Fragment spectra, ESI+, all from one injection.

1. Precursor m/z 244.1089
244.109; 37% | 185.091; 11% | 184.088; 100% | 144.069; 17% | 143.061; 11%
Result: C13H14N3O2+; most likely C13H13N3O2 as [M+H]+. No structure assigned. Confidence 0.91. It comes off at 522 s.
Assigned peaks: 143.061 C9H7N2+; 144.069 C9H8N2+•; 184.088 C11H10N3+ (C2H4O2 lost); 244.109 C13H14N3O2+ (precursor)

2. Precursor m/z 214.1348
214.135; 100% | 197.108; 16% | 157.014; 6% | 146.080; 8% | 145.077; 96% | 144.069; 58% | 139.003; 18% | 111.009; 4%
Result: C13H16N3+; most likely C13H15N3 as [M+H]+. No structure assigned. Confidence 0.99. It comes off at 526 s.
Assigned peaks: 144.069 C9H8N2+•; 145.077 C9H9N2+ (C4H7N lost); 197.108 C13H13N2+ (NH3 lost); 214.135 C13H16N3+ (precursor)

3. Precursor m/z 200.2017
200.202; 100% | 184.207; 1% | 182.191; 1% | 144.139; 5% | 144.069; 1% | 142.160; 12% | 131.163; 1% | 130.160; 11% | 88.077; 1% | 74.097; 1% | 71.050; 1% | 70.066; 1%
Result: C12H26NO+; most likely C12H25NO as [M+H]+. No structure assigned. Confidence 0.98. It comes off at 617 s.
Assigned peaks: 70.066 C4H8N+; 71.050 C4H7O+; 74.097 C4H12N+; 88.077 C4H10NO+; 130.160 C8H20N+ (C4H6O lost); 142.160 C9H20N+ (C3H6O lost); 144.139 C8H18NO+ (C4H8 lost); 182.191 C12H24N+ (H2O lost); 200.202 C12H26NO+ (precursor)
Candidates for C12H25NO [M+H]+, with the chance of each: N,N-dibutylbutanamide, CCCCN(CCCC)C(=O)CCC 0.17; 4-(dibutylamino)butanal, CCCCN(CCCC)CCCC=O 0.07; something else 0.76

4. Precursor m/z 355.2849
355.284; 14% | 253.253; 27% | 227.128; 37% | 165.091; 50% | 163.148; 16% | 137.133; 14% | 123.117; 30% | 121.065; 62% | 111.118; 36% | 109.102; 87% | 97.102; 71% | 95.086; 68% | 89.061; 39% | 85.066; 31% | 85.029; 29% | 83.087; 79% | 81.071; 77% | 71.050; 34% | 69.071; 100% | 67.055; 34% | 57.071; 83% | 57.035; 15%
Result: The ion is C21H39O4+. Confidence 1.00. It comes off at 664 s.
Assigned peaks: 57.035 C3H5O+; 57.071 C4H9+; 67.055 C5H7+; 69.071 C5H9+; 71.050 C4H7O+; 81.071 C6H9+; 83.087 C6H11+; 85.029 C4H5O2+; 85.066 C5H9O+; 95.086 C7H11+; 97.102 C7H13+; 109.102 C8H13+; 111.118 C8H15+; 121.065 C8H9O+; 123.117 C9H15+; 137.133 C10H17+; 163.148 C12H19+; 165.091 C10H13O2+; 227.128 C12H19O4+; 355.284 C21H39O4+ (precursor)

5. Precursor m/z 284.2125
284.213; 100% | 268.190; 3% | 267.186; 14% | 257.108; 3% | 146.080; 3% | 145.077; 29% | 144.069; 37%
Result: Best formula C18H25N3 as [M+H]+; not identified further. It comes off at 774 s.
Assigned peaks: 144.069 C9H8N2+•; 145.077 C9H9N2+; 267.186 C18H23N2+ (NH3 lost); 284.213 C18H26N3+ (precursor)

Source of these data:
Organism or sample type: Homo sapiens
Acquired on: Q Exactive
Study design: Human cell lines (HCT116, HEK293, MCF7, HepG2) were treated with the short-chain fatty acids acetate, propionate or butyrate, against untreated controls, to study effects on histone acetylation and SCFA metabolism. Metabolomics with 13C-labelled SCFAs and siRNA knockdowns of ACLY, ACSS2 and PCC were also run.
This injection: material: cultured cells
Project: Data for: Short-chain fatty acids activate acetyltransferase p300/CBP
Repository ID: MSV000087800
